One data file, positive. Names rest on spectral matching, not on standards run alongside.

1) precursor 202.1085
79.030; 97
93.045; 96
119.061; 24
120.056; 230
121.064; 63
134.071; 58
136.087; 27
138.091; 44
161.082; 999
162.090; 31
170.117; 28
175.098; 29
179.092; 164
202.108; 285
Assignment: The ion is C10H12N5+. Elutes at 12.3 min.
Fragment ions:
79.030: C4H3N2+
93.045: C5H5N2+
120.056: C6H6N3+ loss of C4H6N2
134.071: C7H8N3+ loss of C3H4N2
161.082: C8H9N4+ loss of C2H3N
202.108: C10H12N5+ precursor

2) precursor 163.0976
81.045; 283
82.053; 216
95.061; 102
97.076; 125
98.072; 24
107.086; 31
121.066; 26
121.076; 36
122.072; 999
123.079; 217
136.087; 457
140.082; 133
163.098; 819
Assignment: The ion is C8H11N4+. Elutes at 12.4 min.
Fragment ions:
81.045: C4H5N2+ loss of C4H6N2
95.061: C5H7N2+ loss of C3H4N2
97.076: C5H9N2+ loss of C3H2N2
122.072: C6H8N3+ loss of C2H3N
123.079: C6H9N3+•
136.087: C7H10N3+ loss of HCN
163.098: C8H11N4+ precursor

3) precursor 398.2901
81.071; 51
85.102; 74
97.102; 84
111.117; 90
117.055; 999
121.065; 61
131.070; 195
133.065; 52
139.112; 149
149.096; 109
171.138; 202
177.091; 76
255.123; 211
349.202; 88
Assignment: Ion C22H40NO5+, likely [M+NH4]+ of C22H36O5; structure open. Elutes at 12.4 min.
Fragment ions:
81.071: C6H9+
85.102: C6H13+
97.102: C7H13+
111.117: C8H15+
117.055: C5H9O3+
121.065: C8H9O+
131.070: C6H11O3+
133.065: C9H9O+
139.112: C9H15O+
149.096: C10H13O+
171.138: C10H19O2+
177.091: C11H13O2+
255.123: C13H19O5+

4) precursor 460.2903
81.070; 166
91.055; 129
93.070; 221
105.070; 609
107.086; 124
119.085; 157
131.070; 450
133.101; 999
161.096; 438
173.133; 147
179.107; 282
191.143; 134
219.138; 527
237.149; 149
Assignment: Ion C23H42NO8+, likely [M+NH4]+ of C23H38O8; structure open. Elutes at 12.4 min.
Fragment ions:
81.070: C6H9+
91.055: C7H7+
93.070: C7H9+
105.070: C8H9+
107.086: C8H11+
119.085: C9H11+
131.070: C6H11O3+
133.101: C10H13+
161.096: C11H13O+
173.133: C13H17+
179.107: C11H15O2+
191.143: C13H19O+
219.138: C14H19O2+
237.149: C14H21O3+

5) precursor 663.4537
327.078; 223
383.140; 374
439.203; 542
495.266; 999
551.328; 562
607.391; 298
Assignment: Neutral formula C42H63O4P ([M+H]+); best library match Tris(2,4-di-tert-butylphenyl)phosphate, SMILES CC(C)(C)c1ccc(OP(=O)(Oc2ccc(C(C)(C)C)cc2C(C)(C)C)Oc2ccc(C(C)(C)C)cc2C(C)(C)C)c(C(C)(C)C)c1. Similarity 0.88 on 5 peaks. Elutes at 12.5 min.
Fragment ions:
383.140: C22H24O4P+
439.203: C26H32O4P+
495.266: C30H40O4P+
551.328: C34H48O4P+
607.391: C38H56O4P+ loss of C4H8

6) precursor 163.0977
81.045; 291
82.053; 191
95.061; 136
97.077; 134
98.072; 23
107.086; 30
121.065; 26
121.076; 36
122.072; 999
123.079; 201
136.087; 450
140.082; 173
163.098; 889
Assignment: The ion is C8H11N4+. Elutes at 12.5 min.
Fragment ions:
81.045: C4H5N2+ loss of C4H6N2
95.061: C5H7N2+ loss of C3H4N2
97.077: C5H9N2+ loss of C3H2N2
122.072: C6H8N3+ loss of C2H3N
123.079: C6H9N3+•
136.087: C7H10N3+ loss of HCN
163.098: C8H11N4+ precursor

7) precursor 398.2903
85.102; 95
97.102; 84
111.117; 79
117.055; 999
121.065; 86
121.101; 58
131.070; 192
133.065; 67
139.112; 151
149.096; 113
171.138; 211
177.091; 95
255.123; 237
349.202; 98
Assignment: Ion C22H40NO5+, likely [M+NH4]+ of C22H36O5; structure open. Elutes at 12.5 min.
Fragment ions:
85.102: C6H13+
97.102: C7H13+
111.117: C8H15+
117.055: C5H9O3+
121.065: C8H9O+
121.101: C9H13+
131.070: C6H11O3+
133.065: C9H9O+
139.112: C9H15O+
149.096: C10H13O+
171.138: C10H19O2+
177.091: C11H13O2+
255.123: C13H19O5+

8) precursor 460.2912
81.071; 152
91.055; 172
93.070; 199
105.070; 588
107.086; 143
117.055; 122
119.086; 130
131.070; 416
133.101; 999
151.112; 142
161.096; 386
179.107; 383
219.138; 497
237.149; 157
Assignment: Ion C23H42NO8+, likely [M+NH4]+ of C23H38O8; structure open. Elutes at 12.5 min.
Fragment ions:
81.071: C6H9+
91.055: C7H7+
93.070: C7H9+
105.070: C8H9+
107.086: C8H11+
117.055: C5H9O3+
119.086: C9H11+
131.070: C6H11O3+
133.101: C10H13+
151.112: C10H15O+
161.096: C11H13O+
179.107: C11H15O2+
219.138: C14H19O2+
237.149: C14H21O3+

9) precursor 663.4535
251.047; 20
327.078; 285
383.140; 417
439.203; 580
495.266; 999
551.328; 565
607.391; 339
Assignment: Tris(2,4-di-tert-butylphenyl)phosphate, C42H63O4P, [M+H]+, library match (level 2). SMILES CC(C)(C)c1ccc(OP(=O)(Oc2ccc(C(C)(C)C)cc2C(C)(C)C)Oc2ccc(C(C)(C)C)cc2C(C)(C)C)c(C(C)(C)C)c1. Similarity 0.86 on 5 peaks. Elutes at 12.6 min.
Fragment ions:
383.140: C22H24O4P+
439.203: C26H32O4P+
495.266: C30H40O4P+
551.328: C34H48O4P+
607.391: C38H56O4P+ loss of C4H8

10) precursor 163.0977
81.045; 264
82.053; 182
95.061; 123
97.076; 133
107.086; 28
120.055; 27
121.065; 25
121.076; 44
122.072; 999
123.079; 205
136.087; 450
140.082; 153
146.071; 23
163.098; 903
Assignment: The ion is C8H11N4+. Elutes at 12.6 min.
Fragment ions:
81.045: C4H5N2+ loss of C4H6N2
95.061: C5H7N2+ loss of C3H4N2
97.076: C5H9N2+ loss of C3H2N2
121.076: C7H9N2+ loss of CH2N2
122.072: C6H8N3+ loss of C2H3N
123.079: C6H9N3+•
136.087: C7H10N3+ loss of HCN
163.098: C8H11N4+ precursor

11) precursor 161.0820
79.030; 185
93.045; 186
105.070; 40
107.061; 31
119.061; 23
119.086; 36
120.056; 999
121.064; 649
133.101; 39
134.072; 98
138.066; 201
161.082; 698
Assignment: The ion is C8H9N4+. Elutes at 12.6 min.
Fragment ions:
79.030: C4H3N2+ loss of C4H6N2
93.045: C5H5N2+ loss of C3H4N2
120.056: C6H6N3+ loss of C2H3N
121.064: C6H7N3+•
134.072: C7H8N3+ loss of HCN
161.082: C8H9N4+ precursor

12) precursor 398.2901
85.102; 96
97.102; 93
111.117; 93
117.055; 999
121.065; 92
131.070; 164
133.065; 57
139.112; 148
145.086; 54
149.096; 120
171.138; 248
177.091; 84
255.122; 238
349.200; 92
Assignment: Ion C22H40NO5+, likely [M+NH4]+ of C22H36O5; structure open. Elutes at 12.6 min.
Fragment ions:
85.102: C6H13+
97.102: C7H13+
111.117: C8H15+
117.055: C5H9O3+
121.065: C8H9O+
131.070: C6H11O3+
133.065: C9H9O+
139.112: C9H15O+
145.086: C7H13O3+
149.096: C10H13O+
171.138: C10H19O2+
177.091: C11H13O2+
255.122: C13H19O5+

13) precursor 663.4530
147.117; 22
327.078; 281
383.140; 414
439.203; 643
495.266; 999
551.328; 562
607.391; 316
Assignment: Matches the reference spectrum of Tris(2,4-di-tert-butylphenyl)phosphate. Formula C42H63O4P, ion [M+H]+, structure CC(C)(C)c1ccc(OP(=O)(Oc2ccc(C(C)(C)C)cc2C(C)(C)C)Oc2ccc(C(C)(C)C)cc2C(C)(C)C)c(C(C)(C)C)c1. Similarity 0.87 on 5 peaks. Elutes at 12.7 min.
Fragment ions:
383.140: C22H24O4P+
439.203: C26H32O4P+
495.266: C30H40O4P+
551.328: C34H48O4P+
607.391: C38H56O4P+ loss of C4H8

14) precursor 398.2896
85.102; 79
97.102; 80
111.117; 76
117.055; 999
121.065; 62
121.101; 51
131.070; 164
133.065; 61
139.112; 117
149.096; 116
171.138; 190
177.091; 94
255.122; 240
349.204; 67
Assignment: Ion C22H40NO5+, likely [M+NH4]+ of C22H36O5; structure open. Elutes at 12.7 min.
Fragment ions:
85.102: C6H13+
97.102: C7H13+
111.117: C8H15+
117.055: C5H9O3+
121.065: C8H9O+
121.101: C9H13+
131.070: C6H11O3+
133.065: C9H9O+
139.112: C9H15O+
149.096: C10H13O+
171.138: C10H19O2+
177.091: C11H13O2+
255.122: C13H19O5+

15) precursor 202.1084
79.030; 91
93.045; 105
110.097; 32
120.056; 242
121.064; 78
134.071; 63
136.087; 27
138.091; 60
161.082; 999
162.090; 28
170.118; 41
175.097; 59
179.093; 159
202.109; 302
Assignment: The ion is C10H12N5+. Elutes at 12.7 min.
Fragment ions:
79.030: C4H3N2+
93.045: C5H5N2+
120.056: C6H6N3+ loss of C4H6N2
134.071: C7H8N3+ loss of C3H4N2
161.082: C8H9N4+ loss of C2H3N
175.097: C9H11N4+ loss of HCN
202.109: C10H12N5+ precursor

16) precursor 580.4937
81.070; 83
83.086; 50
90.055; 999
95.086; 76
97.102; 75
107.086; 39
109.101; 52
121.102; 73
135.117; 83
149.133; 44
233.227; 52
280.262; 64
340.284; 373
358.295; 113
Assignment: Ion C35H66NO5+, likely [M+H]+ of C35H65NO5; structure open. Elutes at 12.7 min.
Chance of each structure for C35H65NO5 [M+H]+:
COC(=O)CNC(=O)CC(CCCCCCCCCCCC(C)C)OC(=O)CCC=CCCCCCCCC(C)C 46%
other 54%
Fragment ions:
81.070: C6H9+
83.086: C6H11+
90.055: C3H8NO2+
95.086: C7H11+
97.102: C7H13+
109.101: C8H13+
121.102: C9H13+
135.117: C10H15+
149.133: C11H17+
233.227: C17H29+
340.284: C20H38NO3+
358.295: C20H40NO4+

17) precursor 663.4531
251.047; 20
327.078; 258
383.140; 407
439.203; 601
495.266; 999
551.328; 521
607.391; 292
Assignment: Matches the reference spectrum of Tris(2,4-di-tert-butylphenyl)phosphate. Formula C42H63O4P, ion [M+H]+, structure CC(C)(C)c1ccc(OP(=O)(Oc2ccc(C(C)(C)C)cc2C(C)(C)C)Oc2ccc(C(C)(C)C)cc2C(C)(C)C)c(C(C)(C)C)c1. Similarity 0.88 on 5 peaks. Elutes at 12.7 min.
Fragment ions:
383.140: C22H24O4P+
439.203: C26H32O4P+
495.266: C30H40O4P+
551.328: C34H48O4P+
607.391: C38H56O4P+ loss of C4H8

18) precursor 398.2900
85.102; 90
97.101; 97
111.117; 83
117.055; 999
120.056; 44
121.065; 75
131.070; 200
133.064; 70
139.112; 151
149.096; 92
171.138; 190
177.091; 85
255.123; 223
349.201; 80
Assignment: Ion C22H40NO5+, likely [M+NH4]+ of C22H36O5; structure open. Elutes at 12.8 min.
Fragment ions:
85.102: C6H13+
97.101: C7H13+
111.117: C8H15+
117.055: C5H9O3+
121.065: C8H9O+
131.070: C6H11O3+
133.064: C9H9O+
139.112: C9H15O+
149.096: C10H13O+
171.138: C10H19O2+
177.091: C11H13O2+
255.123: C13H19O5+

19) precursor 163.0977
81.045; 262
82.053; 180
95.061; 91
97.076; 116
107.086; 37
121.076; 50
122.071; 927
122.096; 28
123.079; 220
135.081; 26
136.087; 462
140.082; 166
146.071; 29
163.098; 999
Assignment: The ion is C8H11N4+. Elutes at 12.8 min.
Fragment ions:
81.045: C4H5N2+ loss of C4H6N2
95.061: C5H7N2+ loss of C3H4N2
97.076: C5H9N2+ loss of C3H2N2
121.076: C7H9N2+ loss of CH2N2
122.071: C6H8N3+ loss of C2H3N
123.079: C6H9N3+•
136.087: C7H10N3+ loss of HCN
163.098: C8H11N4+ precursor

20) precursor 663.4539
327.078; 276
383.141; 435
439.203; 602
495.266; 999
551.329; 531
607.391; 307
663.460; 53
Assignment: [M+H]+ of Tris(2,4-di-tert-butylphenyl)phosphate (C42H63O4P); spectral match. CC(C)(C)c1ccc(OP(=O)(Oc2ccc(C(C)(C)C)cc2C(C)(C)C)Oc2ccc(C(C)(C)C)cc2C(C)(C)C)c(C(C)(C)C)c1 Regioisomers cannot be ruled out by MS2. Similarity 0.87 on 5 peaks. Elutes at 12.8 min.
Fragment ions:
383.141: C22H24O4P+
439.203: C26H32O4P+
495.266: C30H40O4P+
551.329: C34H48O4P+
607.391: C38H56O4P+ loss of C4H8
663.460: C42H64O4P+ precursor

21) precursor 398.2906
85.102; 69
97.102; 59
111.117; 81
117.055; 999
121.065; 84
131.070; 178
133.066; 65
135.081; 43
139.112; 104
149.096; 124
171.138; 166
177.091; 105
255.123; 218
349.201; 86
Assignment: Ion C22H40NO5+, likely [M+NH4]+ of C22H36O5; structure open. Elutes at 12.9 min.
Fragment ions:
85.102: C6H13+
97.102: C7H13+
111.117: C8H15+
117.055: C5H9O3+
121.065: C8H9O+
131.070: C6H11O3+
133.066: C9H9O+
135.081: C9H11O+
139.112: C9H15O+
149.096: C10H13O+
171.138: C10H19O2+
177.091: C11H13O2+
255.123: C13H19O5+

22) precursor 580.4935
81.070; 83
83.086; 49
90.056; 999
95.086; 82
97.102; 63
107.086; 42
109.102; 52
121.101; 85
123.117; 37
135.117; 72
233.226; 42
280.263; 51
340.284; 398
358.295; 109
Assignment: Ion C35H66NO5+, likely [M+H]+ of C35H65NO5; structure open. Class: Carboxylic acids and derivatives. Elutes at 12.9 min.
Chance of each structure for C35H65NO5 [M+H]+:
COC(=O)CNC(=O)CC(CCCCCCCCCCCC(C)C)OC(=O)CCC=CCCCCCCCC(C)C 46%
other 54%
Fragment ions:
81.070: C6H9+
83.086: C6H11+
90.056: C3H8NO2+
95.086: C7H11+
97.102: C7H13+
107.086: C8H11+
109.102: C8H13+
121.101: C9H13+
135.117: C10H15+
233.226: C17H29+
280.263: C18H34NO+
340.284: C20H38NO3+
358.295: C20H40NO4+

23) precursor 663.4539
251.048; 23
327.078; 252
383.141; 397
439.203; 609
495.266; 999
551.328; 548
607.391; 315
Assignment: Level 2: Tris(2,4-di-tert-butylphenyl)phosphate | C42H63O4P | [M+H]+ | CC(C)(C)c1ccc(OP(=O)(Oc2ccc(C(C)(C)C)cc2C(C)(C)C)Oc2ccc(C(C)(C)C)cc2C(C)(C)C)c(C(C)(C)C)c1 Stereochemistry is not determined. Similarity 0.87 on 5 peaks. Elutes at 12.9 min.
Fragment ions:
383.141: C22H24O4P+
439.203: C26H32O4P+
495.266: C30H40O4P+
551.328: C34H48O4P+
607.391: C38H56O4P+ loss of C4H8

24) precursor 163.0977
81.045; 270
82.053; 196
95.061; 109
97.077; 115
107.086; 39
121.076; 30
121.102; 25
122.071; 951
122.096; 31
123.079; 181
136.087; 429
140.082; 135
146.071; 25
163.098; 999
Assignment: The ion is C8H11N4+. Elutes at 13.0 min.
Fragment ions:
81.045: C4H5N2+ loss of C4H6N2
95.061: C5H7N2+ loss of C3H4N2
97.077: C5H9N2+ loss of C3H2N2
122.071: C6H8N3+ loss of C2H3N
123.079: C6H9N3+•
136.087: C7H10N3+ loss of HCN
163.098: C8H11N4+ precursor

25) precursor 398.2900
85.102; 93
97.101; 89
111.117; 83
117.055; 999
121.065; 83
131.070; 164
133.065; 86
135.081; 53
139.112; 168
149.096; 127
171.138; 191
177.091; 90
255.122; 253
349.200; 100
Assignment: Ion C22H40NO5+, likely [M+NH4]+ of C22H36O5; structure open. Elutes at 13.0 min.
Fragment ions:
85.102: C6H13+
97.101: C7H13+
111.117: C8H15+
117.055: C5H9O3+
121.065: C8H9O+
131.070: C6H11O3+
133.065: C9H9O+
135.081: C9H11O+
139.112: C9H15O+
149.096: C10H13O+
171.138: C10H19O2+
177.091: C11H13O2+
255.122: C13H19O5+

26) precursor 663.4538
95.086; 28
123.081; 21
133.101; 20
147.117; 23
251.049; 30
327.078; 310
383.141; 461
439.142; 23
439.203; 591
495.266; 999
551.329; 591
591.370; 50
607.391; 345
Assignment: Level 3: C42H63O4P | [M+H]+ | Tris(2,4-di-tert-butylphenyl)phosphate or isomer | CC(C)(C)c1ccc(OP(=O)(Oc2ccc(C(C)(C)C)cc2C(C)(C)C)Oc2ccc(C(C)(C)C)cc2C(C)(C)C)c(C(C)(C)C)c1. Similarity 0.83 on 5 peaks. Elutes at 13.0 min.
Fragment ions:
383.141: C22H24O4P+
439.203: C26H32O4P+
495.266: C30H40O4P+
551.329: C34H48O4P+
607.391: C38H56O4P+ loss of C4H8

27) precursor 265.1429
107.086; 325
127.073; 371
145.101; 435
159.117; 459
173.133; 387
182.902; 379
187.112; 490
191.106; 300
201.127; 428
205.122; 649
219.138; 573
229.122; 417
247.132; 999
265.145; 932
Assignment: The ion is C15H21O4+. Elutes at 13.2 min.
Fragment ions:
107.086: C8H11+
145.101: C11H13+
159.117: C12H15+
173.133: C13H17+ loss of C2H4O4
187.112: C13H15O+ loss of C2H6O3
191.106: C12H15O2+ loss of C3H6O2
201.127: C14H17O+ loss of CH2O2 + H2O
205.122: C13H17O2+ loss of C2H4O2
219.138: C14H19O2+ loss of CH2O2
229.122: C15H17O2+ loss of 2 H2O
247.132: C15H19O3+ loss of H2O
265.145: C15H21O4+ precursor

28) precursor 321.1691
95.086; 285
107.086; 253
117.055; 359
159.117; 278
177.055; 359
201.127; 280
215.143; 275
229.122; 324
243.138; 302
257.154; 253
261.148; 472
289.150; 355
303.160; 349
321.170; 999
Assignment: The ion is C18H25O5+. Elutes at 13.3 min.
Fragment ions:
95.086: C7H11+
107.086: C8H11+
117.055: C5H9O3+
159.117: C12H15+
177.055: C10H9O3+
201.127: C14H17O+
215.143: C15H19O+
229.122: C15H17O2+ loss of C3H8O3
243.138: C16H19O2+ loss of C2H6O3
257.154: C17H21O2+ loss of CH2O2 + H2O
261.148: C16H21O3+ loss of C2H4O2
303.160: C18H23O4+ loss of H2O
321.170: C18H25O5+ precursor

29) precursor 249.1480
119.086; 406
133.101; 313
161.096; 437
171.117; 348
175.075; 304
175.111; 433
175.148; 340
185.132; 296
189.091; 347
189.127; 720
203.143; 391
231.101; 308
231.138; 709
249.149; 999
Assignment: The ion is C15H21O3+. Elutes at 13.3 min.
Fragment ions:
119.086: C9H11+
133.101: C10H13+
161.096: C11H13O+ loss of C4H8O2
171.117: C13H15+ loss of C2H6O3
175.075: C11H11O2+ loss of C4H10O
175.111: C12H15O+ loss of C3H6O2
175.148: C13H19+ loss of C2H2O3
185.132: C14H17+ loss of CH2O2 + H2O
189.091: C12H13O2+ loss of C3H8O
189.127: C13H17O+ loss of C2H4O2
203.143: C14H19O+ loss of CH2O2
231.138: C15H19O2+ loss of H2O
249.149: C15H21O3+ precursor

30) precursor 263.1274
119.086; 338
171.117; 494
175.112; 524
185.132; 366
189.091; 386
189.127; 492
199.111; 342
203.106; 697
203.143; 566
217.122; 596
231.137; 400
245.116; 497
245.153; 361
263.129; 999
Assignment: The ion is C15H19O4+. Elutes at 13.4 min.
Fragment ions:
119.086: C9H11+
171.117: C13H15+ loss of C2H4O4
175.112: C12H15O+ loss of C3H4O3
185.132: C14H17+ loss of CH2O4
189.091: C12H13O2+ loss of C3H6O2
189.127: C13H17O+ loss of C2H2O3
199.111: C14H15O+ loss of CH2O2 + H2O
203.106: C13H15O2+ loss of C2H4O2
217.122: C14H17O2+ loss of CH2O2
263.129: C15H19O4+ precursor

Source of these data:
Source given for the study: environmental samples
Instrument: Q Exactive
Preparation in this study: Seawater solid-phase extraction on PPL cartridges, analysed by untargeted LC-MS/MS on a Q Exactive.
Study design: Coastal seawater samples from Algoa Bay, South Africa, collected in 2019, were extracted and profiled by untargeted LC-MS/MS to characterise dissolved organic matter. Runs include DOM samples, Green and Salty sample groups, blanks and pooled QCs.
Material: coastal sea water DOM
Extract: PPL solid-phase extraction
Project: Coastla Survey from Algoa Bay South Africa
